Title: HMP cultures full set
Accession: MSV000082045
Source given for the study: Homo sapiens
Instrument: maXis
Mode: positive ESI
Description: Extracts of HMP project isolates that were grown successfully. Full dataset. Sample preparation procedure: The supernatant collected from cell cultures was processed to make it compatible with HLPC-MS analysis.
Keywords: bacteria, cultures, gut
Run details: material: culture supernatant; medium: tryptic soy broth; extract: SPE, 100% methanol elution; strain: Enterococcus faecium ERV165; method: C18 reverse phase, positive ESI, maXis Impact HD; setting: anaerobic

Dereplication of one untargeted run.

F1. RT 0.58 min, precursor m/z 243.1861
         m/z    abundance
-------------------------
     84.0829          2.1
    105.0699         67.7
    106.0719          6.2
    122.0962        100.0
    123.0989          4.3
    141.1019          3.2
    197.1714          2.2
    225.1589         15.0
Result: The ion is C16H23N2+. Class: Benzene and substituted derivatives. Estimated probability 0.99.
Fragment ions: 105.0699 = C8H9+; 122.0962 = C8H12N+

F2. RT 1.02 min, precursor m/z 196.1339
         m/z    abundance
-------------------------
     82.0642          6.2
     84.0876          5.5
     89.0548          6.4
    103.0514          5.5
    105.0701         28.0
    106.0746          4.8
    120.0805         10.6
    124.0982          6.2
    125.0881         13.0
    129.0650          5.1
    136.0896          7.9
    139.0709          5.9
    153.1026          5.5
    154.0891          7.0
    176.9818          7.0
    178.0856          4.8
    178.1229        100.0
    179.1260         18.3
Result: The ion is C11H18NO2+. Estimated probability 0.99.
Fragment ions: 82.0642 = C5H8N+; 105.0701 = C8H9+ (loss of C3H9NO2); 120.0805 = C8H10N+ (loss of C3H8O2); 178.1229 = C11H16NO+ (loss of H2O)

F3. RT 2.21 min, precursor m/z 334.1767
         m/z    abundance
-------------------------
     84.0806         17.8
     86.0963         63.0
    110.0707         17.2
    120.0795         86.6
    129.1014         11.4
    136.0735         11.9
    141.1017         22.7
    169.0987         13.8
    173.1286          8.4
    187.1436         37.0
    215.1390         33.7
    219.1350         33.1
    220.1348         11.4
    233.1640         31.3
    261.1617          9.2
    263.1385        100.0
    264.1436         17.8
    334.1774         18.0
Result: C17H24N3O4+; most likely C17H23N3O4 as [M+H]+. No structure assigned. Estimated probability 0.96.
Ranked candidates for C17H23N3O4 [M+H]+: 11% Ala-Pro-Phe, CC(N)C(=O)N1CCCC1C(=O)NC(Cc1ccccc1)C(=O)O; 3% Ala-Phe-Pro, CC(N)C(=O)NC(Cc1ccccc1)C(=O)N1CCCC1C(=O)O; 86% none of these
Fragment ions: 84.0806 = C5H10N+; 86.0963 = C5H12N+; 110.0707 = C5H8N3+; 120.0795 = C8H10N+; 129.1014 = C6H13N2O+; 141.1017 = C7H13N2O+; 173.1286 = C8H17N2O2+; 187.1436 = C9H19N2O2+; 215.1390 = C10H19N2O3+; 219.1350 = C9H19N2O4+; 233.1640 = C14H21N2O+; 263.1385 = C14H19N2O3+ (loss of C3H5NO)

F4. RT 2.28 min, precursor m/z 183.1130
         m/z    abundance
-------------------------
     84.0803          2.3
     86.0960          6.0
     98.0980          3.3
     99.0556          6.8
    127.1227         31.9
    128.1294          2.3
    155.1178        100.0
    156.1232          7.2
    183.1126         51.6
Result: The ion is C9H15N2O2+. May be an in-source fragment. Estimated probability 1.00.
Fragment ions: 86.0960 = C5H12N+ (loss of C4H3NO2); 99.0556 = C4H7N2O+ (loss of C5H8O); 127.1227 = C7H15N2+ (loss of C2O2); 155.1178 = C8H15N2O+ (loss of CO); 183.1126 = C9H15N2O2+ (precursor)

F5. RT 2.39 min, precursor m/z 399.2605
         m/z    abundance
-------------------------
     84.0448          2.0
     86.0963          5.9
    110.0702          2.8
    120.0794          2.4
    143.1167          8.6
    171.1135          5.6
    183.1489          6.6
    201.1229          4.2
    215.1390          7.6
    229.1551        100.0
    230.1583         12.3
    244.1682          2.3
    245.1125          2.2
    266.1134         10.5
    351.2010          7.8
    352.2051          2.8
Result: C19H35N4O5+; most likely C19H34N4O5 as [M+H]+. No structure assigned. Class: Polypeptides. Estimated probability 0.99.
Ranked candidates for C19H34N4O5 [M+H]+: 10% CCC(C)C(NC(=O)C1CCCN1C(=O)C(NC(=O)C(C)N)C(C)C)C(=O)O; 90% none of these
Fragment ions: 86.0963 = C5H12N+; 143.1167 = C7H15N2O+; 171.1135 = C8H15N2O2+; 183.1489 = C10H19N2O+; 201.1229 = C9H17N2O3+; 215.1390 = C10H19N2O3+; 229.1551 = C11H21N2O3+; 266.1134 = C14H18O5+•; 351.2010 = C17H27N4O4+ (loss of C2H8O)

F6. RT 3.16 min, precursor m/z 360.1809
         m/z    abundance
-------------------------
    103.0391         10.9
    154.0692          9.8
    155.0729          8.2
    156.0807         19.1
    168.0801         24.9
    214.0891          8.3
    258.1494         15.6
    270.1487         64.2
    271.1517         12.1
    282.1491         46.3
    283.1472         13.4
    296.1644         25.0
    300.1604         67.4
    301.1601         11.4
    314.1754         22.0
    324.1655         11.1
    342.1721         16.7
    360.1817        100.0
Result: C20H26NO5+; most likely C20H25NO5 as [M+H]+. No structure assigned. Estimated probability 0.94.
Fragment ions: 103.0391 = C4H7O3+; 155.0729 = C11H9N+•; 156.0807 = C11H10N+; 168.0801 = C12H10N+; 258.1494 = C16H20NO2+; 270.1487 = C17H20NO2+ (loss of C3H6O3); 282.1491 = C18H20NO2+ (loss of C2H6O3); 296.1644 = C19H22NO2+ (loss of CH2O2 + H2O); 300.1604 = C18H22NO3+ (loss of C2H4O2); 314.1754 = C19H24NO3+ (loss of CH2O2); 360.1817 = C20H26NO5+ (precursor)

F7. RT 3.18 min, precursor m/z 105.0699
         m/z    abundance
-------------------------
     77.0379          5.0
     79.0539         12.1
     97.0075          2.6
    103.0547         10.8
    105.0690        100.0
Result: The ion is C8H9+. Estimated probability 0.99.
Fragment ions: 77.0379 = C6H5+ (loss of C2H4); 79.0539 = C6H7+ (loss of C2H2); 105.0690 = C8H9+ (precursor)

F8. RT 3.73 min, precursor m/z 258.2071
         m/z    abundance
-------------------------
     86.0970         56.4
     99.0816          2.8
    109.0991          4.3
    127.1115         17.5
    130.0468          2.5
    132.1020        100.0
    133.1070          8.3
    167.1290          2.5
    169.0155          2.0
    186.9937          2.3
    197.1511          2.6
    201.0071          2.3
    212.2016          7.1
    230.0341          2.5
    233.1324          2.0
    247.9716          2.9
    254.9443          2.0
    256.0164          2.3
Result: C14H28NO3+; most likely C14H27NO3 as [M+H]+. No structure assigned. Class: Carboxylic acids and derivatives. Estimated probability 0.98.
Ranked candidates for C14H27NO3 [M+H]+: 14% Leu-C8:0, CCCCCCCC(=O)NC(CC(C)C)C(=O)O; 6% 3-methyl-2-(octanoylamino)pentanoic acid, CCCCCCCC(=O)NC(C(=O)O)C(C)CC (in silico); 80% none of these
Fragment ions: 86.0970 = C5H12N+; 127.1115 = C8H15O+; 132.1020 = C6H14NO2+; 212.2016 = C13H26NO+ (loss of CH2O2)

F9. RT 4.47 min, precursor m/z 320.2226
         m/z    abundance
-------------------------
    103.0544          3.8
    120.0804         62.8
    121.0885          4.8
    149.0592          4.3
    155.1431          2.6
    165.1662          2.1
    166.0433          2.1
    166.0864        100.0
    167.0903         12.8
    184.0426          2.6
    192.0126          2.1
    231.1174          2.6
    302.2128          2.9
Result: Level 3: C19H29NO3 | [M+H]+ | Phe-C10:0 or isomer | C(=O)(CCCCCCCCC)NC(Cc1ccccc1)C(=O)O.
Fragment ions: 103.0544 = C8H7+; 120.0804 = C8H10N+; 149.0592 = C9H9O2+; 155.1431 = C10H19O+; 166.0864 = C9H12NO2+; 302.2128 = C19H28NO2+ (loss of H2O)
